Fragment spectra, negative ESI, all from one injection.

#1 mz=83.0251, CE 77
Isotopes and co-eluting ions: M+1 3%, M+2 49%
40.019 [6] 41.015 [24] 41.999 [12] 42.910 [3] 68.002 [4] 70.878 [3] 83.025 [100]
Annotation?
Composition C3H3N2O-; not identified further. It comes off at 1129 s.
Peak assignments: m/z 40.019 C2H2N- | m/z 41.999 CNO- | m/z 68.002 C2N2O-• | m/z 83.025 C3H3N2O- (precursor)

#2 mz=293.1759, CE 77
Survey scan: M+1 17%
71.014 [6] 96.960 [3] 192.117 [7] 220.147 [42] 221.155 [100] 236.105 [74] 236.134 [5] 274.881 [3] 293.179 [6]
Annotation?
No confident match or formula. It comes off at 1117 s.

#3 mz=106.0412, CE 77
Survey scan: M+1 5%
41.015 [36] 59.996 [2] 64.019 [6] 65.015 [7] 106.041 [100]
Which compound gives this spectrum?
Ion C5H4N3-, likely [M-H]- of C5H5N3; structure open. It comes off at 1112 s.
Peak assignments: m/z 64.019 C4H2N- | m/z 65.015 C3HN2- | m/z 106.041 C5H4N3- (precursor)
Structure candidates for C5H5N3 [M-H]-, most likely first: 5-ethynyl-1H-imidazol-2-amine, C#Cc1cnc(N)[nH]1, p=0.10 | CC(CC#N)=NC#N (in silico), p=0.04 | none of these, p=0.86

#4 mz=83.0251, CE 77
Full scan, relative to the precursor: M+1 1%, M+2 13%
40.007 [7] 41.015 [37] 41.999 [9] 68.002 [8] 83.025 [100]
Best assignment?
Ion C3H3N2O-, likely [M-H]- of C3H4N2O; structure open. It comes off at 1111 s.
Peak assignments: m/z 41.999 CNO- | m/z 68.002 C2N2O-• | m/z 83.025 C3H3N2O- (precursor)
Structure candidates for C3H4N2O [M-H]-, most likely first: N-cyanoacetamide, CC(=O)NC#N, p=0.43 | none of these, p=0.57

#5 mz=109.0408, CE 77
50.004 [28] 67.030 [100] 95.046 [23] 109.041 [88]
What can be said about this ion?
Ion C5H5N2O-, likely [M-H]- of C5H6N2O; structure open. It comes off at 1126 s.
Peak assignments: m/z 50.004 C3N- | m/z 67.030 C3H3N2- | m/z 109.041 C5H5N2O- (precursor)
Structure candidates for C5H6N2O [M-H]-, most likely first: 1-Acetylimidazole, CC(=O)n1ccnc1, p=0.34 | N-[(Z)-2-cyanoethenyl]acetamide, CC(=O)NC=CC#N, p=0.04 | 1-imidazol-1-ylethenol, C=C(O)n1ccnc1, p=0.04 | none of these, p=0.58

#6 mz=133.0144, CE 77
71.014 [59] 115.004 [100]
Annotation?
Composition C4H5O5-; not identified further. It comes off at 1105 s.
Peak assignments: m/z 71.014 C3H3O2- | m/z 115.004 C4H3O4-

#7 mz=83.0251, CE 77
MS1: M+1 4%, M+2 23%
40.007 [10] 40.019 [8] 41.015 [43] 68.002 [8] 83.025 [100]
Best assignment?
Ion C3H3N2O-, likely [M-H]- of C3H4N2O; structure open. It comes off at 1118 s.
Peak assignments: m/z 40.019 C2H2N- | m/z 68.002 C2N2O-• | m/z 83.025 C3H3N2O- (precursor)
Structure candidates for C3H4N2O [M-H]-, most likely first: N-cyanoacetamide, CC(=O)NC#N, p=0.43 | none of these, p=0.57

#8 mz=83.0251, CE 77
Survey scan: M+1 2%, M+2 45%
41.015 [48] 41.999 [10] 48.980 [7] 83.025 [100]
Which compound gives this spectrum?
Ion C3H3N2O-, likely [M-H]- of C3H4N2O; structure open. It comes off at 1126 s.
Peak assignments: m/z 41.999 CNO- | m/z 83.025 C3H3N2O- (precursor)
Structure candidates for C3H4N2O [M-H]-, most likely first: N-cyanoacetamide, CC(=O)NC#N, p=0.29 | Cyanoacetamide, N#CCC(N)=O, p=0.03 | none of these, p=0.68

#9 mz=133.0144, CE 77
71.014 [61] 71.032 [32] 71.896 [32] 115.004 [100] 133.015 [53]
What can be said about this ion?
Composition C4H5O5-; not identified further. It comes off at 1109 s.
Peak assignments: m/z 71.014 C3H3O2- | m/z 115.004 C4H3O4- | m/z 133.015 C4H5O5- (precursor)

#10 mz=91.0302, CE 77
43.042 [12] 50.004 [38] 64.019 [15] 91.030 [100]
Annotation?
Ion C5H3N2-, likely [M-H]- of C5H4N2; structure open. It comes off at 1113 s.
Peak assignments: m/z 50.004 C3N- | m/z 64.019 C4H2N- | m/z 91.030 C5H3N2- (precursor)
Structure candidates for C5H4N2 [M-H]-, most likely first: Pyrrole-2-carbonitrile, N#Cc1ccc[nH]1, p=0.43 | 1H-pyrrole-3-carbonitrile, N#Cc1cc[nH]c1, p=0.09 | 4-isocyanobuta-1,3-dien-1-imine, [C-]#[N+]C=CC=C=N, p=0.04 | none of these, p=0.44

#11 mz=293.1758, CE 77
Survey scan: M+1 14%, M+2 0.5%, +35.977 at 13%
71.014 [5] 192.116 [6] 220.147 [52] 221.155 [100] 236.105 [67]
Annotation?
Not annotated. It comes off at 1132 s.

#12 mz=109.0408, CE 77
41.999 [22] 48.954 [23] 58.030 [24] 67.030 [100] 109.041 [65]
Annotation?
Ion C5H5N2O-, likely [M-H]- of C5H6N2O; structure open. It comes off at 1121 s.
Peak assignments: m/z 41.999 CNO- | m/z 67.030 C3H3N2- | m/z 109.041 C5H5N2O- (precursor)
Structure candidates for C5H6N2O [M-H]-, most likely first: 1-Acetylimidazole, CC(=O)n1ccnc1, p=0.36 | 1-imidazol-1-ylethenol, C=C(O)n1ccnc1, p=0.05 | 1-(1H-imidazol-2-yl)ethenol, C=C(O)c1ncc[nH]1, p=0.05 | none of these, p=0.54

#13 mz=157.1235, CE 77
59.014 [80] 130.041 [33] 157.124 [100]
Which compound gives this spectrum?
Ion C9H17O2-, likely [M-H]- of C9H18O2; structure open. It comes off at 1132 s.
Peak assignments: m/z 59.014 C2H3O2- | m/z 157.124 C9H17O2- (precursor)

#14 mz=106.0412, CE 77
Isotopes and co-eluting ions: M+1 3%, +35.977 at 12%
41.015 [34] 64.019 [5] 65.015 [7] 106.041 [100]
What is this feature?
Ion C5H4N3-, likely [M-H]- of C5H5N3; structure open. It comes off at 1120 s.
Peak assignments: m/z 64.019 C4H2N- | m/z 65.015 C3HN2- | m/z 106.041 C5H4N3- (precursor)
Structure candidates for C5H5N3 [M-H]-, most likely first: 5-ethynyl-1H-imidazol-2-amine, C#Cc1cnc(N)[nH]1, p=0.10 | CC(CC#N)=NC#N (in silico), p=0.04 | none of these, p=0.86

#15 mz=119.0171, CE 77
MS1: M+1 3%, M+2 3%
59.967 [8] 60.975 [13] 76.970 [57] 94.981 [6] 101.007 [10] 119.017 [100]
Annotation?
Best ion formula, uncertain: C4H7O2S-. Class: Sulfonyls. It comes off at 1119 s.
Peak assignments: m/z 60.975 CHOS- | m/z 76.970 CHO2S- | m/z 101.007 C4H5OS- | m/z 119.017 C4H7O2S- (precursor)

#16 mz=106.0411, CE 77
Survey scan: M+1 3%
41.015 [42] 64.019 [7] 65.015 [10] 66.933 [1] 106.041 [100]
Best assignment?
Ion C5H4N3-, likely [M-H]- of C5H5N3; structure open. It comes off at 1127 s.
Peak assignments: m/z 64.019 C4H2N- | m/z 65.015 C3HN2- | m/z 106.041 C5H4N3- (precursor)
Structure candidates for C5H5N3 [M-H]-, most likely first: 5-ethynyl-1H-imidazol-2-amine, C#Cc1cnc(N)[nH]1, p=0.10 | CC(CC#N)=NC#N (in silico), p=0.04 | none of these, p=0.86

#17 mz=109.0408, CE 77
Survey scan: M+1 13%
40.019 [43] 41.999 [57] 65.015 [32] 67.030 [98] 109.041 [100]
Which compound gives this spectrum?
Ion C5H5N2O-, likely [M-H]- of C5H6N2O; structure open. It comes off at 1131 s.
Peak assignments: m/z 40.019 C2H2N- | m/z 41.999 CNO- | m/z 65.015 C3HN2- | m/z 67.030 C3H3N2- | m/z 109.041 C5H5N2O- (precursor)
Structure candidates for C5H6N2O [M-H]-, most likely first: 1-(1H-pyrazol-5-yl)ethanone, CC(=O)c1ccn[nH]1, p=0.09 | 1-(1H-imidazol-5-yl)ethanone, CC(=O)c1cnc[nH]1, p=0.08 | none of these, p=0.83

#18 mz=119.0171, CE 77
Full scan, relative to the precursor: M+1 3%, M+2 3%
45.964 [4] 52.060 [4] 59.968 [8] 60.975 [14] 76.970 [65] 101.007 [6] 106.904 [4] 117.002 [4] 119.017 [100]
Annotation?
Best ion formula, uncertain: C4H7O2S-. Class: Sulfonyls. It comes off at 1123 s.
Peak assignments: m/z 60.975 CHOS- | m/z 76.970 CHO2S- | m/z 101.007 C4H5OS- | m/z 119.017 C4H7O2S- (precursor)

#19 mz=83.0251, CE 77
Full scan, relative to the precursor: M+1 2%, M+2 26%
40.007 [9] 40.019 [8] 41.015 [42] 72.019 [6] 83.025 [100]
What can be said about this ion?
Ion C3H3N2O-, likely [M-H]- of C3H4N2O; structure open. It comes off at 1114 s.
Peak assignments: m/z 40.019 C2H2N- | m/z 83.025 C3H3N2O- (precursor)
Structure candidates for C3H4N2O [M-H]-, most likely first: N-cyanoacetamide, CC(=O)NC#N, p=0.30 | none of these, p=0.70

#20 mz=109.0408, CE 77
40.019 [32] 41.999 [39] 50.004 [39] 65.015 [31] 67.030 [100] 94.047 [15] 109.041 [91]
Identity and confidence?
Ion C5H5N2O-, likely [M-H]- of C5H6N2O; structure open. It comes off at 1113 s.
Peak assignments: m/z 40.019 C2H2N- | m/z 41.999 CNO- | m/z 50.004 C3N- | m/z 65.015 C3HN2- | m/z 67.030 C3H3N2- | m/z 109.041 C5H5N2O- (precursor)
Structure candidates for C5H6N2O [M-H]-, most likely first: N-[(Z)-2-cyanoethenyl]acetamide, CC(=O)NC=CC#N, p=0.29 | N-(1-cyanoethenyl)acetamide, C=C(C#N)NC(C)=O, p=0.08 | none of these, p=0.63

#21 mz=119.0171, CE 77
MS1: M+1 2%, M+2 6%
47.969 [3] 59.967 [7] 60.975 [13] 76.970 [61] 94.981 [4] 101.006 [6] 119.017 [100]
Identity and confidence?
Best ion formula, uncertain: C4H7O2S-. Class: Sulfonyls. It comes off at 1127 s.
Peak assignments: m/z 60.975 CHOS- | m/z 76.970 CHO2S- | m/z 101.006 C4H5OS- | m/z 119.017 C4H7O2S- (precursor)

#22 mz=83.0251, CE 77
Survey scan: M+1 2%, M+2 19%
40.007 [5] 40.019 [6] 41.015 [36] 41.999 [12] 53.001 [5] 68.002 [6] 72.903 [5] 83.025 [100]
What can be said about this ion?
Ion C3H3N2O-, likely [M-H]- of C3H4N2O; structure open. It comes off at 1107 s.
Peak assignments: m/z 40.019 C2H2N- | m/z 41.999 CNO- | m/z 68.002 C2N2O-• | m/z 83.025 C3H3N2O- (precursor)
Structure candidates for C3H4N2O [M-H]-, most likely first: N-cyanoacetamide, CC(=O)NC#N, p=0.31 | none of these, p=0.69

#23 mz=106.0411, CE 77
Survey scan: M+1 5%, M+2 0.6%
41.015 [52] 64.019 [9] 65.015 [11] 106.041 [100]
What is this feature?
Ion C5H4N3-, likely [M-H]- of C5H5N3; structure open. It comes off at 1123 s.
Peak assignments: m/z 64.019 C4H2N- | m/z 65.015 C3HN2- | m/z 106.041 C5H4N3- (precursor)
Structure candidates for C5H5N3 [M-H]-, most likely first: 5-ethynyl-1H-imidazol-2-amine, C#Cc1cnc(N)[nH]1, p=0.10 | CC(CC#N)=NC#N (in silico), p=0.04 | none of these, p=0.86

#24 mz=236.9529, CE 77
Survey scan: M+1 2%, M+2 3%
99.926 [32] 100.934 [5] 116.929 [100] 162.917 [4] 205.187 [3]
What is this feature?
Not annotated. It comes off at 1131 s.

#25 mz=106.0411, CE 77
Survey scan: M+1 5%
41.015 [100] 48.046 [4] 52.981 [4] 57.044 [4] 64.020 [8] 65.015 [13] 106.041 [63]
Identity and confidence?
Ion C5H4N3-, likely [M-H]- of C5H5N3; structure open. It comes off at 1108 s.
Peak assignments: m/z 64.020 C4H2N- | m/z 65.015 C3HN2- | m/z 106.041 C5H4N3- (precursor)
Structure candidates for C5H5N3 [M-H]-, most likely first: 5-ethynyl-1H-imidazol-2-amine, C#Cc1cnc(N)[nH]1, p=0.10 | CC(CC#N)=NC#N (in silico), p=0.04 | none of these, p=0.86

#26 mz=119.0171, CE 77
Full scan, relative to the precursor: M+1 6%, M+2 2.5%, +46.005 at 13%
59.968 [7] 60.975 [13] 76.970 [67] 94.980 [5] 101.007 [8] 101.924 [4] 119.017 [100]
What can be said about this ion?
Best ion formula, uncertain: C4H7O2S-. Class: Sulfonyls. It comes off at 1131 s.
Peak assignments: m/z 60.975 CHOS- | m/z 76.970 CHO2S- | m/z 101.007 C4H5OS- | m/z 119.017 C4H7O2S- (precursor)

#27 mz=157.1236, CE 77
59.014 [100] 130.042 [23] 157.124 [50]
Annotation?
Ion C9H17O2-, likely [M-H]- of C9H18O2; structure open. It comes off at 1119 s.
Peak assignments: m/z 59.014 C2H3O2- | m/z 157.124 C9H17O2- (precursor)

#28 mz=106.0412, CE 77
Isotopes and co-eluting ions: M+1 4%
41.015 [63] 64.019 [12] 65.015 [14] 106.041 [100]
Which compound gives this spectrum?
Ion C5H4N3-, likely [M-H]- of C5H5N3; structure open. It comes off at 1130 s.
Peak assignments: m/z 64.019 C4H2N- | m/z 65.015 C3HN2- | m/z 106.041 C5H4N3- (precursor)
Structure candidates for C5H5N3 [M-H]-, most likely first: 5-ethynyl-1H-imidazol-2-amine, C#Cc1cnc(N)[nH]1, p=0.10 | CC(CC#N)=NC#N (in silico), p=0.04 | none of these, p=0.86

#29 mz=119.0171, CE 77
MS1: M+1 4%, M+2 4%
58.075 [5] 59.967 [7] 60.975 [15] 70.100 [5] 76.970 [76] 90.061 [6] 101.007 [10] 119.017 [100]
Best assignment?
Best ion formula, uncertain: C4H7O2S-. Class: Sulfonyls. It comes off at 1105 s.
Peak assignments: m/z 60.975 CHOS- | m/z 76.970 CHO2S- | m/z 101.007 C4H5OS- | m/z 119.017 C4H7O2S- (precursor)

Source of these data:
Species: Escherichia coli
Instrument: Thermo Orbitrap Exploris 240
Sample: strain: clinical isolate; time: 2 h; material: bacterial cell pellet; treatment: untreated growth control; timepoint: 2h; sample source: E coli bacteria medium supernatant
Title: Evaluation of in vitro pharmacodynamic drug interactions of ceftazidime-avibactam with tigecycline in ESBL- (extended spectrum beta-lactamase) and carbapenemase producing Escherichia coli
